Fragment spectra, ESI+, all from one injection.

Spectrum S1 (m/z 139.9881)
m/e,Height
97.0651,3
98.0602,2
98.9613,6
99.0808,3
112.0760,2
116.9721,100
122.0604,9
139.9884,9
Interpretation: Unknown. RT 866 s.

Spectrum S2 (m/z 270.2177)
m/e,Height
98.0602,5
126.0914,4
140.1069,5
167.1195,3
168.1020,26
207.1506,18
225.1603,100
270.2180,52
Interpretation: C14H28N3O2+; most likely C14H27N3O2 as [M+H]+. No structure assigned. RT 877 s.
Annotated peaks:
  98.0602 C5H8NO+
  140.1069 C8H14NO+
  168.1020 C9H14NO2+
  225.1603 C12H21N2O2+
  270.2180 precursor

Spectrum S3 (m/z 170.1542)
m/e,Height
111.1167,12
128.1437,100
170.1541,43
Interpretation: C10H20NO+; most likely C10H19NO as [M+H]+. No structure assigned. RT 886 s.
Annotated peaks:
  111.1167 C8H15+
  128.1437 C8H18N+
  170.1541 precursor

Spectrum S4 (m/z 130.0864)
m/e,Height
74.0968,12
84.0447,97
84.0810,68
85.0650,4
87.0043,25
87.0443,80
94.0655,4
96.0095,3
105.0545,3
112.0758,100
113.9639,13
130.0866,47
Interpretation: C6H12NO2+; most likely C6H11NO2 as [M+H]+. No structure assigned. RT 869 s.
Annotated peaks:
  74.0968 C4H12N+
  84.0447 C4H6NO+
  84.0810 C5H10N+
  85.0650 C5H9O+
  87.0443 C4H7O2+
  94.0655 C6H8N+
  112.0758 C6H10NO+
  130.0866 precursor

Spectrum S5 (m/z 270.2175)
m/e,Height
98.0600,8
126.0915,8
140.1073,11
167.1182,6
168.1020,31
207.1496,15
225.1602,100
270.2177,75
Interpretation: C14H28N3O2+; most likely C14H27N3O2 as [M+H]+. No structure assigned. RT 859 s.
Annotated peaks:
  98.0600 C5H8NO+
  126.0915 C7H12NO+
  140.1073 C8H14NO+
  167.1182 C9H15N2O+
  168.1020 C9H14NO2+
  207.1496 C12H19N2O+
  225.1602 C12H21N2O2+
  270.2177 precursor

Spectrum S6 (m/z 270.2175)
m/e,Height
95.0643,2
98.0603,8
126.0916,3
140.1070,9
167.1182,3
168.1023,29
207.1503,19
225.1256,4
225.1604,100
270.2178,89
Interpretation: C14H28N3O2+; most likely C14H27N3O2 as [M+H]+. No structure assigned. RT 868 s.
Annotated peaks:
  98.0603 C5H8NO+
  140.1070 C8H14NO+
  168.1023 C9H14NO2+
  207.1503 C12H19N2O+
  225.1604 C12H21N2O2+
  270.2178 precursor

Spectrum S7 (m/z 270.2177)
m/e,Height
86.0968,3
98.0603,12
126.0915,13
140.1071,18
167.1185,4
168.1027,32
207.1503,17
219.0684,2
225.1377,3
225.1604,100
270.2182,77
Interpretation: C14H28N3O2+; most likely C14H27N3O2 as [M+H]+. No structure assigned. RT 886 s.
Annotated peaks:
  98.0603 C5H8NO+
  126.0915 C7H12NO+
  140.1071 C8H14NO+
  168.1027 C9H14NO2+
  207.1503 C12H19N2O+
  225.1604 C12H21N2O2+
  270.2182 precursor

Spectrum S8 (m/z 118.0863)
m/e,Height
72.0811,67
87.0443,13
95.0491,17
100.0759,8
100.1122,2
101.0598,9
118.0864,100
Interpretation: The ion is C5H12NO2+. Likely class: Carboxylic acids and derivatives. RT 860 s.
Annotated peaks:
  72.0811 C4H10N+
  87.0443 C4H7O2+
  100.0759 C5H10NO+
  101.0598 C5H9O2+
  118.0864 precursor

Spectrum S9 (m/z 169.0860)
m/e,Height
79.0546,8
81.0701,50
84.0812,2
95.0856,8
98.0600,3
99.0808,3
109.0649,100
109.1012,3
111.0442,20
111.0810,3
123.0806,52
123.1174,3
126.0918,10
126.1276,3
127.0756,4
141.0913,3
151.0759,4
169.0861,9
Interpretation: C9H13O3+; most likely C9H12O3 as [M+H]+. No structure assigned. RT 859 s.
Candidates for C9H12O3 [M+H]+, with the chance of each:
  3-methyl-2-(3-oxobutyl)-2H-furan-5-one, CC(=O)CCC1OC(=O)C=C1C (0.40)
  3,5-dimethyl-5-(2-oxopropyl)furan-2-one, CC(=O)CC1(C)C=C(C)C(=O)O1 (0.10)
  CC(=O)CCC1=C(C)COC1=O (in silico) (0.05)
  something else (0.45)
Annotated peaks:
  79.0546 C6H7+
  81.0701 C6H9+
  95.0856 C7H11+
  109.0649 C7H9O+
  111.0442 C6H7O2+
  123.0806 C8H11O+
  127.0756 C7H11O2+
  151.0759 C9H11O2+
  169.0861 precursor

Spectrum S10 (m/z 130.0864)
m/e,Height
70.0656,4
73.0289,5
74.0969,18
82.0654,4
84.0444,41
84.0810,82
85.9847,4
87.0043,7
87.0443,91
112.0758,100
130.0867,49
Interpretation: C6H12NO2+; most likely C6H11NO2 as [M+H]+. No structure assigned. RT 878 s.
Annotated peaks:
  70.0656 C4H8N+
  73.0289 C3H5O2+
  74.0969 C4H12N+
  84.0444 C4H6NO+
  84.0810 C5H10N+
  87.0443 C4H7O2+
  112.0758 C6H10NO+
  130.0867 precursor

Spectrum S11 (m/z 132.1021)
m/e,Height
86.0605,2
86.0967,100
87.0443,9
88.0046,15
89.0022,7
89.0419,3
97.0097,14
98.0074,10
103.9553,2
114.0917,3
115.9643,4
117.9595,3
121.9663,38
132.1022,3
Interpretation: C6H14NO2+; most likely C6H13NO2 as [M+H]+. No structure assigned. Likely class: Carboxylic acids and derivatives. RT 873 s.
Candidates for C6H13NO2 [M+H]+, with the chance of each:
  Leucine, CC(C)CC(N)C(=O)O (0.09)
  Isoleucine, CCC(C)C(N)C(=O)O (0.06)
  Norleucine, CCCCC(N)C(=O)O (0.04)
  something else (0.81)
Annotated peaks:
  86.0967 C5H12N+
  87.0443 C4H7O2+
  132.1022 precursor

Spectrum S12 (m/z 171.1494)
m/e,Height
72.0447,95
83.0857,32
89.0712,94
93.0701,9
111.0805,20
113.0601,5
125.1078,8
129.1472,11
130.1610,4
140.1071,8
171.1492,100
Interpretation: C9H19N2O+; most likely C9H18N2O as [M+H]+. No structure assigned. RT 865 s.
Candidates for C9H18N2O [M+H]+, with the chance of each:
  3-Cyclohexyl-1,1-dimethylurea, CN(C)C(=O)NC1CCCCC1 (0.14)
  something else (0.86)
Annotated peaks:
  72.0447 C3H6NO+
  83.0857 C6H11+
  89.0712 C3H9N2O+
  93.0701 C7H9+
  111.0805 C7H11O+
  125.1078 C7H13N2+
  140.1071 C8H14NO+
  171.1492 precursor

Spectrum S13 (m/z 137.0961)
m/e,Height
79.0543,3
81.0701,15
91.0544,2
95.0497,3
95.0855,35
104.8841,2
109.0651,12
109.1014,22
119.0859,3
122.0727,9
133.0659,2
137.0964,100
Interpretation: The ion is C9H13O+. RT 861 s.
Annotated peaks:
  79.0543 C6H7+
  81.0701 C6H9+
  91.0544 C7H7+
  95.0497 C6H7O+
  95.0855 C7H11+
  109.0651 C7H9O+
  109.1014 C8H13+
  119.0859 C9H11+
  122.0727 C8H10O+•
  137.0964 precursor

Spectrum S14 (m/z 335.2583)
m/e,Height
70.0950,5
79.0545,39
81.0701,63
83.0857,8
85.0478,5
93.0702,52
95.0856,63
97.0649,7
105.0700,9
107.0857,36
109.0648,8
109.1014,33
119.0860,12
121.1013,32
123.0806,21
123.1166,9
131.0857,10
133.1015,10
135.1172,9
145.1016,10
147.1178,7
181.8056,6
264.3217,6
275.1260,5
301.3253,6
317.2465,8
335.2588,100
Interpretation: The ion is C21H35O3+. RT 857 s.
Annotated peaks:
  79.0545 C6H7+
  81.0701 C6H9+
  83.0857 C6H11+
  93.0702 C7H9+
  95.0856 C7H11+
  97.0649 C6H9O+
  105.0700 C8H9+
  107.0857 C8H11+
  109.0648 C7H9O+
  109.1014 C8H13+
  119.0860 C9H11+
  121.1013 C9H13+
  123.0806 C8H11O+
  123.1166 C9H15+
  131.0857 C10H11+
  133.1015 C10H13+
  135.1172 C10H15+
  145.1016 C11H13+
  147.1178 C11H15+
  335.2588 precursor

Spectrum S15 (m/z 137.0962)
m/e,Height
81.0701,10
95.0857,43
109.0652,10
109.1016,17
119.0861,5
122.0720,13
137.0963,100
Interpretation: The ion is C9H13O+. RT 874 s.
Candidates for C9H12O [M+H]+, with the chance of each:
  4-Ethyl-2-methylphenol, CCc1ccc(O)c(C)c1 (0.05)
  2-Ethyl-6-methylphenol, CCc1cccc(C)c1O (0.04)
  Cc1ccc(C(C)O)cc1 (0.04)
  2-Ethyl-4-methylphenol, CCc1cc(C)ccc1O (0.03)
  something else (0.84)
Annotated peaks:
  81.0701 C6H9+
  95.0857 C7H11+
  109.0652 C7H9O+
  109.1016 C8H13+
  119.0861 C9H11+
  122.0720 C8H10O+•
  137.0963 precursor

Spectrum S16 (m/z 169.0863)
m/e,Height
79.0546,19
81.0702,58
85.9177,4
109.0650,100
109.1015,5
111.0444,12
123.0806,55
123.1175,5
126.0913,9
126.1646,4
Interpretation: C9H13O3+; most likely C9H12O3 as [M+H]+. No structure assigned. RT 868 s.
Candidates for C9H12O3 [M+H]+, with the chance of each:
  3-methyl-2-(3-oxobutyl)-2H-furan-5-one, CC(=O)CCC1OC(=O)C=C1C (0.40)
  3,5-dimethyl-5-(2-oxopropyl)furan-2-one, CC(=O)CC1(C)C=C(C)C(=O)O1 (0.10)
  CC(=O)CCC1=C(C)COC1=O (in silico) (0.05)
  something else (0.45)
Annotated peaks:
  79.0546 C6H7+
  81.0702 C6H9+
  109.0650 C7H9O+
  111.0444 C6H7O2+
  123.0806 C8H11O+

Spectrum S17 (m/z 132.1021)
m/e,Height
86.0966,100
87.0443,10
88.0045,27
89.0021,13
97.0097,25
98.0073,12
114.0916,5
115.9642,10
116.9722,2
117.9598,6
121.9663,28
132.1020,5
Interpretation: C6H14NO2+; most likely C6H13NO2 as [M+H]+. No structure assigned. RT 864 s.
Candidates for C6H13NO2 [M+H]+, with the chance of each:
  Leucine, CC(C)CC(N)C(=O)O (0.10)
  Isoleucine, CCC(C)C(N)C(=O)O (0.06)
  Norleucine, CCCCC(N)C(=O)O (0.04)
  something else (0.80)
Annotated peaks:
  86.0966 C5H12N+
  87.0443 C4H7O2+
  114.0916 C6H12NO+
  132.1020 precursor

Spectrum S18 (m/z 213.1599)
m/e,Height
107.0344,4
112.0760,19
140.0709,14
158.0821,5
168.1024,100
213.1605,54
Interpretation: C11H21N2O2+; most likely C11H20N2O2 as [M+H]+. No structure assigned. RT 875 s.
Annotated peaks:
  112.0760 C6H10NO+
  140.0709 C7H10NO2+
  168.1024 C9H14NO2+
  213.1605 precursor

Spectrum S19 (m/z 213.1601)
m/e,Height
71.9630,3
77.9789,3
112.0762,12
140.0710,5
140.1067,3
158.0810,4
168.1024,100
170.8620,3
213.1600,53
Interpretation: C11H21N2O2+; most likely C11H20N2O2 as [M+H]+. No structure assigned. RT 884 s.
Annotated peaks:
  112.0762 C6H10NO+
  140.0710 C7H10NO2+
  168.1024 C9H14NO2+
  213.1600 precursor

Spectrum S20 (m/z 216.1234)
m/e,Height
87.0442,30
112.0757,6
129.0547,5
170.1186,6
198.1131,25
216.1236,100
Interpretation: The ion is C10H18NO4+. RT 861 s.
Candidates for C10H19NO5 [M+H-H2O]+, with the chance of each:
  Hopantenic acid, CC(C)(CO)C(O)C(=O)NCCCC(=O)O (0.25)
  something else (0.75)
Annotated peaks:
  87.0442 C4H7O2+
  112.0757 C6H10NO+
  129.0547 C6H9O3+
  170.1186 C9H16NO2+
  198.1131 C10H16NO3+
  216.1236 precursor

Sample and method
Acquired on: Q Exactive
Run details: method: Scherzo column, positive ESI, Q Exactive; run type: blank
Study: Tomato Endophyte Positive Mode
Keywords: Tomato, Endophyte
